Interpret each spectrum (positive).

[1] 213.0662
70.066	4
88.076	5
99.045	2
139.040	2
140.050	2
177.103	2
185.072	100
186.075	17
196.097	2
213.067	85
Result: C12H9N2O2+; most likely C12H8N2O2 as [M+H]+. No structure assigned. Confidence 0.96. Eluted at 433 s.
Structure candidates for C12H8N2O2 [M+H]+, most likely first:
  24% 9H-pyrido[3,4-b]indole-3-carboxylic acid, O=C(O)c1cc2c(cn1)[nH]c1ccccc12
  5% 1,6-Phenazinediol, O=c1cccc2[nH]c3c(O)cccc3nc1-2
  71% none of these
Assigned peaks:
  185.072 = C11H9N2O+ (CO lost)
  213.067 = C12H9N2O2+ (precursor)

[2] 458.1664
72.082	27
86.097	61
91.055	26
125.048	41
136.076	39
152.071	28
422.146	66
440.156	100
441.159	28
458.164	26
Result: C20H28NO11+; most likely C20H27NO11 as [M+H]+. No structure assigned. Confidence 0.85. Eluted at 438 s.
Assigned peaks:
  72.082 = C4H10N+
  86.097 = C5H12N+
  91.055 = C7H7+
  125.048 = C6H7NO2+•
  136.076 = C8H10NO+
  152.071 = C8H10NO2+
  422.146 = C20H24NO9+ (2 H2O lost)
  440.156 = C20H26NO10+ (H2O lost)
  458.164 = C20H28NO11+ (precursor)

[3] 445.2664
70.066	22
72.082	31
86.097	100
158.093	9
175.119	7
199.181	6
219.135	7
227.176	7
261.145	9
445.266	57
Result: C20H37N4O7+; most likely C20H36N4O7 as [M+H]+. No structure assigned. Confidence 0.97. Eluted at 440 s.
Assigned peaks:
  70.066 = C4H8N+
  72.082 = C4H10N+
  86.097 = C5H12N+
  158.093 = C6H12N3O2+
  175.119 = C6H15N4O2+
  199.181 = C11H23N2O+
  219.135 = C9H19N2O4+
  227.176 = C12H23N2O2+
  261.145 = C11H21N2O5+ (C9H16N2O2 lost)
  445.266 = C20H37N4O7+ (precursor)

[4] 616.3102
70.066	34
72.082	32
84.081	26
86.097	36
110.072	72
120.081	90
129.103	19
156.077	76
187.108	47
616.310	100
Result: C29H42N7O8+; most likely C29H41N7O8 as [M+H]+. No structure assigned. Confidence 0.99. Eluted at 441 s.
Assigned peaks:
  70.066 = C4H8N+
  72.082 = C4H10N+
  84.081 = C5H10N+
  86.097 = C5H12N+
  110.072 = C5H8N3+
  120.081 = C8H10N+
  129.103 = C6H13N2O+
  156.077 = C6H10N3O2+
  187.108 = C8H15N2O3+
  616.310 = C29H42N7O8+ (precursor)

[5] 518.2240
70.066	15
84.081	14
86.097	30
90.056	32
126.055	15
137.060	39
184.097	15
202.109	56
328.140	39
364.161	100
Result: The ion is C23H36NO12+. Confidence 0.99. Eluted at 443 s.
Assigned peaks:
  70.066 = C4H8N+
  84.081 = C5H10N+
  86.097 = C5H12N+
  90.056 = C3H8NO2+
  126.055 = C6H8NO2+
  137.060 = C8H9O2+
  184.097 = C9H14NO3+
  202.109 = C9H16NO4+
  328.140 = C15H22NO7+ (C8H14O5 lost)
  364.161 = C15H26NO9+ (C8H10O3 lost)

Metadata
Species: Cyrtopodium glutiniferum
Acquired on: Q Exactive Plus
Preparation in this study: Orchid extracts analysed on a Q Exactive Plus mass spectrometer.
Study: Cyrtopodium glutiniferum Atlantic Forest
